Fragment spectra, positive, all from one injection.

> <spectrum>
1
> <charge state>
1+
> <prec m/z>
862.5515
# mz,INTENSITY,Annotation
167.1067,1.000,C10H15O2+
121.1012,0.902,
185.1172,0.654,C10H17O3+
287.1855,0.653,C15H27O5+
139.1117,0.365,C9H15O+
83.0857,0.282,C6H11+
111.0806,0.244,C7H11O+
273.1688,0.218,C14H25O5+
149.0962,0.212,C10H13O+
93.0700,0.095,C7H9+
107.0857,0.090,C8H11+
109.0649,0.072,C7H9O+
103.0387,0.069,C4H7O3+
81.0701,0.059,C6H9+
Assignment: The ion is C44H80NO15+. (p = 0.93). It comes off at 11.2 min.

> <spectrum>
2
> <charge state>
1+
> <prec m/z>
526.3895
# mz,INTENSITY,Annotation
107.0855,1.000,C8H11+
145.1013,0.875,C11H13+
147.1168,0.847,C11H15+
119.0856,0.805,C9H11+
105.0701,0.755,C8H9+
95.0855,0.747,C7H11+
93.0700,0.741,C7H9+
109.1011,0.722,C8H13+
133.1012,0.687,
159.1169,0.687,C12H15+
81.0701,0.681,C6H9+
149.0961,0.545,C10H13O+
125.0962,0.478,C8H13O+
131.0855,0.472,C10H11+
Assignment: The ion is C33H52NO4+. (p = 0.99). It comes off at 11.3 min.

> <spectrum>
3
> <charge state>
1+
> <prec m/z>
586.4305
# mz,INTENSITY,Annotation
228.1594,1.000,C12H22NO3+
153.1274,0.635,C10H17O+
76.0395,0.539,C2H6NO2+
135.1167,0.355,C10H15+
246.1702,0.236,C12H24NO4+
107.0856,0.170,C8H11+
586.4305,0.144,precursor
171.1382,0.135,C10H19O2+
97.0647,0.127,C6H9O+
93.0698,0.125,C7H9+
95.0855,0.124,C7H11+
81.0700,0.121,C6H9+
109.1010,0.109,C8H13+
145.1012,0.095,C11H13+
Assignment: Likely formula C32H59NO8 ([M+H]+, ion C32H60NO8+). Class: Carboxylic acids and derivatives. (p = 0.94). It comes off at 11.4 min.

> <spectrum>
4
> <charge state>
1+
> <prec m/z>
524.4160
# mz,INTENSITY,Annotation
239.1488,1.000,C10H23O6+
89.0598,0.854,
133.0859,0.683,
489.3568,0.326,
107.0855,0.225,C8H11+
125.0961,0.212,C8H13O+
471.3467,0.180,
165.1272,0.176,C11H17O+
109.1013,0.169,C8H13+
147.1166,0.149,C11H15+
319.2266,0.134,
163.1117,0.127,C11H15O+
151.1118,0.117,C10H15O+
119.0858,0.115,C9H11+
Assignment: Likely formula C27H54O8 ([M+NH4]+, ion C27H58NO8+). (p = 0.92). It comes off at 11.5 min.

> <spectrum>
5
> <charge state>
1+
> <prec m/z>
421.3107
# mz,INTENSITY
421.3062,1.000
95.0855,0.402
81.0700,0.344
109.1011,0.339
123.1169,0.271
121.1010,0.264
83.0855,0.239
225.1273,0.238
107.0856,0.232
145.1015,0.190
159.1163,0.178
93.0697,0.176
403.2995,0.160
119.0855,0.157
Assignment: No confident match or formula. It comes off at 11.7 min.

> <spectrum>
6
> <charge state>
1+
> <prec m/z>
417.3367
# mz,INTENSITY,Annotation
99.0440,1.000,
399.3249,0.705,C27H43O2+ (loss of H2O)
81.0700,0.690,C6H9+
95.0855,0.672,C7H11+
417.3326,0.498,precursor
107.0854,0.435,C8H11+
381.3142,0.418,C27H41O+ (loss of 2 H2O)
109.1011,0.406,C8H13+
123.1169,0.344,C9H15+
119.0854,0.342,C9H11+
93.0699,0.340,C7H9+
133.1009,0.297,
145.1010,0.267,C11H13+
105.0697,0.267,C8H9+
Assignment: Level 3: related to the [M+H-H2O]+ ion of Panaxatriol, CC1(C)CCCC(C)(C2CCC3(C)C2C(O)CC2C4(C)CCC(O)C(C)(C)C4C(O)CC23C)O1, with -C3H6 (-42.0470 Da). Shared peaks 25, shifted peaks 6. Ion formula C27H45O3+. Treat the relationship as a lead only. It comes off at 11.8 min.

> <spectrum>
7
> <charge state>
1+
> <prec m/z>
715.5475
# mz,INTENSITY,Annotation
278.2477,1.000,C18H32NO+
296.2582,0.584,C18H34NO2+
697.5364,0.536,C39H73N2O8+ (loss of H2O)
408.2744,0.410,
148.0602,0.349,C5H10NO4+
550.4840,0.270,C34H64NO4+
84.0444,0.244,C4H6NO+
110.0598,0.221,C6H8NO+
568.4922,0.206,C34H66NO5+
679.5240,0.179,C39H71N2O7+ (loss of 2 H2O)
130.0500,0.168,C5H8NO3+
112.0759,0.143,C6H10NO+
114.0552,0.136,C5H8NO2+
102.0550,0.128,C4H8NO2+
Assignment: Best ion formula, uncertain: C39H75N2O9+. Another ion of the same compound would help confirm this. (p = 0.61). It comes off at 12.0 min.

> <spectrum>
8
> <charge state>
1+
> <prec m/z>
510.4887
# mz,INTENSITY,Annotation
264.2685,1.000,C18H34N+
236.2373,0.111,C16H30N+
282.2794,0.105,C18H36NO+
252.2685,0.087,C17H34N+
492.4766,0.069,C32H62NO2+ (loss of H2O)
208.2060,0.057,C14H26N+
82.0653,0.043,C5H8N+
Assignment: Lipid: Cer 18:1;O2/14:0 (C32H63NO3, [M+H]+). It comes off at 12.5 min.

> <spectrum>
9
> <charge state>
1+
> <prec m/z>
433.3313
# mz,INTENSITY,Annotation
149.0233,1.000,C8H5O3+
85.1013,0.864,C6H13+
331.2996,0.100,C23H39O+
89.0600,0.074,
95.0855,0.070,C7H11+
167.0341,0.061,C8H7O4+
223.1331,0.060,C13H19O3+
415.3587,0.055,
107.0855,0.051,C8H11+
99.1168,0.045,C7H15+
119.0854,0.044,C9H11+
83.0859,0.042,C6H11+
105.0698,0.042,C8H9+
133.0855,0.039,
Assignment: The ion is C27H45O4+. (p = 1.00). It comes off at 12.5 min.

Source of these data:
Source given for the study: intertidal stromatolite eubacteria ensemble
Instrument: Q Exactive
Study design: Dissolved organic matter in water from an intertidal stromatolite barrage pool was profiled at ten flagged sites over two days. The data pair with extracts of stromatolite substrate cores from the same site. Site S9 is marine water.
Site: S8
Extract: methanol (100%)
Method: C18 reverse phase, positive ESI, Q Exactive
Setting: stromatolite barrage pool
Material: pool water (dissolved organic matter)
Dataset: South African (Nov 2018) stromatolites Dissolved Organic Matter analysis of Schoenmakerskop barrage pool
